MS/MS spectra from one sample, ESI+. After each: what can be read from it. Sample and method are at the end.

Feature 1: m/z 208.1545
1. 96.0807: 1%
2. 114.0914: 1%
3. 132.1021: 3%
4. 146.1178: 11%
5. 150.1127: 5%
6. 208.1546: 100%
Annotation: Composition C9H22NO4+; not identified further. Confidence 1.00. Retention time: 144 s.
Ranked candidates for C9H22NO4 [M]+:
tris(2-hydroxyethyl)-(2-hydroxypropyl)azanium, CC(O)C[N+](CCO)(CCO)CCO, p=0.19
tris(2-hydroxyethyl)-(3-hydroxypropyl)azanium, OCCC[N+](CCO)(CCO)CCO, p=0.09
not listed, p=0.72
Annotated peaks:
208.1546: C9H22NO4+ precursor
150.1127: C6H16NO3+ (C3H6O lost)
146.1178: C7H16NO2+ (C2H6O2 lost)
132.1021: C6H14NO2+ (C3H8O2 lost)
114.0914: C6H12NO+ (C3H10O3 lost)
96.0807: C6H10N+

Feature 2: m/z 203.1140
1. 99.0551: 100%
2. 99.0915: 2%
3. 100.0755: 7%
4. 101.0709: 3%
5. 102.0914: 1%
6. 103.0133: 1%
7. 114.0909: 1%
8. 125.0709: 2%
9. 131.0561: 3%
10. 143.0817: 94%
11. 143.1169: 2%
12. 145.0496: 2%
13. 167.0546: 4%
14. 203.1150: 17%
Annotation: Composition C7H15N4O3+; not identified further. Confidence 0.98. Retention time: 146 s.
Annotated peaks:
203.1150: C7H15N4O3+ precursor
143.0817: C6H11N2O2+ (CH4N2O lost)
100.0755: C5H10NO+
99.0551: C4H7N2O+

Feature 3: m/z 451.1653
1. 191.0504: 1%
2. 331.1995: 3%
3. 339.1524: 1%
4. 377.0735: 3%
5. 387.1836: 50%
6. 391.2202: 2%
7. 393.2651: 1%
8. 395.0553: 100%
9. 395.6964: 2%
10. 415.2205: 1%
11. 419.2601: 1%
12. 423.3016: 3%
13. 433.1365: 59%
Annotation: Not annotated. Retention time: 208 s.

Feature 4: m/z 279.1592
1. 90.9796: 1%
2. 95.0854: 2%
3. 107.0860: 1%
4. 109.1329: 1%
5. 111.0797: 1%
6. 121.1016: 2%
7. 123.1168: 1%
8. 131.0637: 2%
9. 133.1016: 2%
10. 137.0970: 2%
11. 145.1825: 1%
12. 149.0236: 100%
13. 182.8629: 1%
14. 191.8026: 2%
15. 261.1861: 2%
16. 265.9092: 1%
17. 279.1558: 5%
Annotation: Level 2: Dibutyl phthalate | C16H22O4 | [M+H]+ | CCCCOC(=O)c1ccccc1C(=O)OCCCC A positional isomer or stereoisomer could give the same spectrum. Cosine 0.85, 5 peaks. Retention time: 335 s.
Annotated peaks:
149.0236: C8H5O3+
137.0970: C9H13O+
133.1016: C10H13+
123.1168: C9H15+
121.1016: C9H13+
95.0854: C7H11+

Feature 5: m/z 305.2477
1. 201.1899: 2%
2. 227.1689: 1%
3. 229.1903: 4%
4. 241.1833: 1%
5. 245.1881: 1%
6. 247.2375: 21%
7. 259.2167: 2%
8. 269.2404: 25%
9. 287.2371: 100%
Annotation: C20H33O2+; most likely C20H32O2 as [M+H]+. No structure assigned. Confidence 0.93. Retention time: 421 s.
Ranked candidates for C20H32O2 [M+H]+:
mestanolone, CC12CCC(=O)CC1CCC1C2CCC2(C)C1CCC2(C)O, p=0.37
not listed, p=0.63
Annotated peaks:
287.2371: C20H31O+ (H2O lost)

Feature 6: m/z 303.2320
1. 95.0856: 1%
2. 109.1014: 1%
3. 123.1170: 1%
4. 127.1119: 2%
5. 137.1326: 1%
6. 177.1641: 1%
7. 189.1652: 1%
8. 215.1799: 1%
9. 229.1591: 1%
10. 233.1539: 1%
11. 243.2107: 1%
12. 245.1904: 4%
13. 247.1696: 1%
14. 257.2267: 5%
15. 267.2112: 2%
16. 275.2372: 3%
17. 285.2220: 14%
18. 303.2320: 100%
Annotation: Tentative composition C20H31O2+. Confidence 0.80. Retention time: 421 s.
Annotated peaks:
303.2320: C20H31O2+ precursor
285.2220: C20H29O+ (H2O lost)
275.2372: C19H31O+ (CO lost)
267.2112: C20H27+ (2 H2O lost)
257.2267: C19H29+ (CH2O2 lost)
247.1696: C16H23O2+ (C4H8 lost)
245.1904: C17H25O+ (C3H6O lost)
243.2107: C18H27+ (C2H4O2 lost)
233.1539: C15H21O2+ (C5H10 lost)
229.1591: C16H21O+ (C4H10O lost)
215.1799: C16H23+ (C4H8O2 lost)
177.1641: C13H21+
137.1326: C10H17+
127.1119: C8H15O+
123.1170: C9H15+
109.1014: C8H13+
95.0856: C7H11+

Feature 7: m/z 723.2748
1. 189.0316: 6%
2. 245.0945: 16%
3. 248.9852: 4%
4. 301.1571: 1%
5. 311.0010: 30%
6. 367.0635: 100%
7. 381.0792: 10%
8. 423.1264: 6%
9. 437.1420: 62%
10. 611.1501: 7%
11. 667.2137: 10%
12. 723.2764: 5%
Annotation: Formula only (level 4): ion C30H48N2O16P+; adduct uncertain. Retention time: 436 s.
Annotated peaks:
723.2764: C30H48N2O16P+ precursor
667.2137: C26H40N2O16P+ (C4H8 lost)
611.1501: C22H32N2O16P+
245.0945: C11H18O4P+
189.0316: C7H10O4P+

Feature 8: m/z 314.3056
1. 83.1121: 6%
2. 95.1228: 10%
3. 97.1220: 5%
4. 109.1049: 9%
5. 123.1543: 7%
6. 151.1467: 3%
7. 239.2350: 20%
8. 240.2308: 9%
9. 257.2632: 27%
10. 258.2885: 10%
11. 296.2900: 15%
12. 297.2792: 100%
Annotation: Composition C19H40NO2+; not identified further. Confidence 1.00. Retention time: 568 s.
Annotated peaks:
297.2792: C19H37O2+ (NH3 lost)

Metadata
Organism: Homo sapiens
Acquired on: LTQ Velos ETD
Run details: clinical group: reference population (no known metabolic disease); material: cerebrospinal fluid; method: lipidomics LC-MS/MS positive mode
Dataset: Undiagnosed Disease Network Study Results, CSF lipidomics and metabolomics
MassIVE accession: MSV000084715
